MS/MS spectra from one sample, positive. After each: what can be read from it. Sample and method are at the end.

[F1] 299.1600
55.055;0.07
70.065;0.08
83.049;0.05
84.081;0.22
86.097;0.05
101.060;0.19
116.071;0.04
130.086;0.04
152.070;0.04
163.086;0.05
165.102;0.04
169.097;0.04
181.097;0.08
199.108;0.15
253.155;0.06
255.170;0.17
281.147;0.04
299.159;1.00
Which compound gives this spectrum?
Ion formula probably C14H23N2O5+. Likely class: Carboxylic acids and derivatives. Retention time: 26 s.
Peak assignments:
55.055 = C4H7+
70.065 = C4H8N+
83.049 = C5H7O+
84.081 = C5H10N+
86.097 = C5H12N+
101.060 = C5H9O2+
116.071 = C5H10NO2+
130.086 = C6H12NO2+
152.070 = C8H10NO2+
163.086 = C9H11N2O+
165.102 = C9H13N2O+
169.097 = C8H13N2O2+
181.097 = C9H13N2O2+
199.108 = C9H15N2O3+
253.155 = C13H21N2O3+
255.170 = C13H23N2O3+
299.159 = C14H23N2O5+ precursor

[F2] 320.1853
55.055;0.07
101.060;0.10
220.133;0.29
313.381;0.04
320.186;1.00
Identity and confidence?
Composition C18H26NO4+; not identified further. Retention time: 152 s.
Peak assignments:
55.055 = C4H7+
101.060 = C5H9O2+
220.133 = C13H18NO2+
320.186 = C18H26NO4+ precursor

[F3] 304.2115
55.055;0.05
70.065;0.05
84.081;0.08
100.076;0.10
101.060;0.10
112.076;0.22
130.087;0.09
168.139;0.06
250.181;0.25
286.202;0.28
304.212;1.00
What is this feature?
C15H30NO5+; most likely C15H29NO5 as [M+H]+. No structure assigned. Retention time: 161 s.
Peak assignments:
55.055 = C4H7+
70.065 = C4H8N+
84.081 = C5H10N+
100.076 = C5H10NO+
101.060 = C5H9O2+
112.076 = C6H10NO+
130.087 = C6H12NO2+
168.139 = C10H18NO+
250.181 = C15H24NO2+
286.202 = C15H28NO4+
304.212 = C15H30NO5+ precursor

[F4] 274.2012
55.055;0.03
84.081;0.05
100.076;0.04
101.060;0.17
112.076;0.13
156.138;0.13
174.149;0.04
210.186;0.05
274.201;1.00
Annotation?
C14H28NO4+; most likely C14H27NO4 as [M+H]+. No structure assigned. Likely class: Fatty Acyls. Retention time: 164 s.
Peak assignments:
55.055 = C4H7+
84.081 = C5H10N+
100.076 = C5H10NO+
101.060 = C5H9O2+
112.076 = C6H10NO+
156.138 = C9H18NO+
174.149 = C9H20NO2+
210.186 = C13H24NO+
274.201 = C14H28NO4+ precursor
Candidates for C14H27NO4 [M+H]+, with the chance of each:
O=C(O)CCCCCCCCNCCCCC(=O)O (in silico) 16%
other 84%

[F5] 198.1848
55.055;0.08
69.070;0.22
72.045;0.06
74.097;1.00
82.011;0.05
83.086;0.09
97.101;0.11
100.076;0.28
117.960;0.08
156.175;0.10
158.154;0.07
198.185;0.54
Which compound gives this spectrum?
C12H24NO+; most likely C12H23NO as [M+H]+. No structure assigned. Retention time: 561 s.
Peak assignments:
55.055 = C4H7+
69.070 = C5H9+
72.045 = C3H6NO+
74.097 = C4H12N+
83.086 = C6H11+
97.101 = C7H13+
100.076 = C5H10NO+
156.175 = C10H22N+
158.154 = C9H20NO+
198.185 = C12H24NO+ precursor

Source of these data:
Source: Rattus
MS platform: Q Exactive
Preparation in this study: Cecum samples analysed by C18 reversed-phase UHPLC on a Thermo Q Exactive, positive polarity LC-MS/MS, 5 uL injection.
Material: cecum
Method: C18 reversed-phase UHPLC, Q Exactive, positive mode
Data set: SEED - Rat Cecum
Repository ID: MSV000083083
